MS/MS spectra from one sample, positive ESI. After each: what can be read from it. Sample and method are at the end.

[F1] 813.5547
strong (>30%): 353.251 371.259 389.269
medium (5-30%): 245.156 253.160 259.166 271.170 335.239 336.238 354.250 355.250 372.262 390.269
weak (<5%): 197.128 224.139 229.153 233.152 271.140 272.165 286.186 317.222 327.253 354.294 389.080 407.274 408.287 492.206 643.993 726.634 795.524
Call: The ion is C48H77O10+. (p = 1.00). tR 4.9 min.
Peaks:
245.156: C16H21O2+
253.160: C18H21O+
259.166: C17H23O2+
271.170: C18H23O2+
327.253: C19H35O4+
355.250: C20H35O5+
371.259: C24H35O3+
389.269: C24H37O4+

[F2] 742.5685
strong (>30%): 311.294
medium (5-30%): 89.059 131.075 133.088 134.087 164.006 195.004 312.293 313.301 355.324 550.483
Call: The ion is C38H80NO12+. Class: Fatty Acyls. (p = 0.99). tR 9.2 min.
Peaks:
89.059: C4H9O2+
311.294: C20H39O2+
312.293: C19H38NO2+

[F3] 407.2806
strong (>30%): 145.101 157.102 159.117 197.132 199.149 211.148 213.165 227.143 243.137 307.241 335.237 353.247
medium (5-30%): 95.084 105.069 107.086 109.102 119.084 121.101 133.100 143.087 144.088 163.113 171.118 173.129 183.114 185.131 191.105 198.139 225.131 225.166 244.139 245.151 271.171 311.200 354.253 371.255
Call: C24H38O5, [M+H]+: 3-alpha-7-beta-12-keto or an isomer (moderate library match). CC(CCC(=O)O)C1CCC2C3C(O)CC4CC(O)CCC4(C)C3CC(=O)C12C. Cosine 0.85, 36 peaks. tR 4.9 min.
Peaks:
105.069: C8H9+
107.086: C8H11+
119.084: C9H11+
121.101: C9H13+
133.100: C10H13+
143.087: C11H11+
145.101: C11H13+
157.102: C12H13+
159.117: C12H15+
163.113: C11H15O+
171.118: C13H15+
185.131: C14H17+
191.105: C12H15O2+
197.132: C15H17+
199.149: C15H19+
211.148: C16H19+
213.165: C16H21+
245.151: C16H21O2+
307.241: C23H31+
335.237: C24H31O+ loss of H8O4
353.247: C24H33O2+ loss of 3 H2O
371.255: C24H35O3+ loss of 2 H2O

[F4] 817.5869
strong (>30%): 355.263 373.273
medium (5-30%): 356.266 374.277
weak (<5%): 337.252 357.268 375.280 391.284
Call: The ion is C48H81O10+. (p = 1.00). tR 5.2 min.
Peaks:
355.263: C24H35O2+
373.273: C24H37O3+

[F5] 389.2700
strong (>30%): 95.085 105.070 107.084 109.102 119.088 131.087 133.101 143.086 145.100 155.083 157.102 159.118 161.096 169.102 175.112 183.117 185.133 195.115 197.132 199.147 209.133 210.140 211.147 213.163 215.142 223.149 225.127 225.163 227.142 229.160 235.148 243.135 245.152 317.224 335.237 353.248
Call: Ion formula probably C24H37O4+. (p = 0.82) May be an in-source fragment of F1. tR 4.9 min.
Peaks:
95.085: C7H11+
105.070: C8H9+
107.084: C8H11+
109.102: C8H13+
131.087: C10H11+
133.101: C10H13+
143.086: C11H11+
145.100: C11H13+
157.102: C12H13+
159.118: C12H15+
161.096: C11H13O+
169.102: C13H13+
175.112: C12H15O+
183.117: C14H15+
185.133: C14H17+
195.115: C15H15+
197.132: C15H17+
199.147: C15H19+
209.133: C16H17+
211.147: C16H19+
213.163: C16H21+
215.142: C15H19O+
225.163: C17H21+
227.142: C16H19O+
229.160: C16H21O+
243.135: C16H19O2+
245.152: C16H21O2+
317.224: C24H29+ loss of H8O4
335.237: C24H31O+ loss of 3 H2O
353.248: C24H33O2+ loss of 2 H2O

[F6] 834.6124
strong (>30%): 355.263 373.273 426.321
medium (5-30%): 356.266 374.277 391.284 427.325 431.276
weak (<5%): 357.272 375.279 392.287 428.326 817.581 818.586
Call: The ion is C48H84NO10+. (p = 0.97). tR 5.3 min.
Peaks:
355.263: C24H35O2+
373.273: C24H37O3+
391.284: C24H39O4+
817.581: C48H81O10+ loss of NH3

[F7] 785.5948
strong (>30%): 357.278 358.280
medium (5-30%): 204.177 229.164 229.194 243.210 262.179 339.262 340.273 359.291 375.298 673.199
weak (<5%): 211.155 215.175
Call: Ion formula probably C48H81O8+. (p = 0.88). tR 6.1 min.
Peaks:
229.194: C17H25+
243.210: C18H27+
357.278: C24H37O2+
359.291: C24H39O2+

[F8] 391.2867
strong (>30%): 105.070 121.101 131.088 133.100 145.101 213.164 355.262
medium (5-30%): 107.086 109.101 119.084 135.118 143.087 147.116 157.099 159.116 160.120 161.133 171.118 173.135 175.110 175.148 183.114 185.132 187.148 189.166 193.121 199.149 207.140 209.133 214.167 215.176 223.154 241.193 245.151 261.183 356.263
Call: The ion is C24H39O4+. (p = 1.00). tR 5.2 min.
Peaks:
105.070: C8H9+
107.086: C8H11+
109.101: C8H13+
119.084: C9H11+
121.101: C9H13+
133.100: C10H13+
135.118: C10H15+
143.087: C11H11+
145.101: C11H13+
147.116: C11H15+
159.116: C12H15+
161.133: C12H17+
171.118: C13H15+
175.110: C12H15O+
175.148: C13H19+
185.132: C14H17+
187.148: C14H19+
189.166: C14H21+
193.121: C12H17O2+
199.149: C15H19+
207.140: C13H19O2+
209.133: C16H17+
213.164: C16H21+
241.193: C18H25+
245.151: C16H21O2+
261.183: C17H25O2+
355.262: C24H35O2+ loss of 2 H2O

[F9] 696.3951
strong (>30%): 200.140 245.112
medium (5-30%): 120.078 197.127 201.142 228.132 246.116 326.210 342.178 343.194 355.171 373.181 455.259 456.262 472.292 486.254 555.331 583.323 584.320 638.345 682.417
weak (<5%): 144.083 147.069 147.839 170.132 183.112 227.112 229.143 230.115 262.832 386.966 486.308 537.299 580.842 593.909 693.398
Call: Not annotated. tR 4.3 min.

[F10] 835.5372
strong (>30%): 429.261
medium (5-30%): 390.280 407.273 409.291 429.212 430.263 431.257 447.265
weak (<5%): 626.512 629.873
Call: The ion is C48H76NaO10+. (p = 0.97). tR 4.9 min.

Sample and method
Mass spectrometer: maXis
This injection: time: 24 h; treatment: Cholic acid; setting: bioreactor
Study: Bile Acid Bioreactor Samples
Accession: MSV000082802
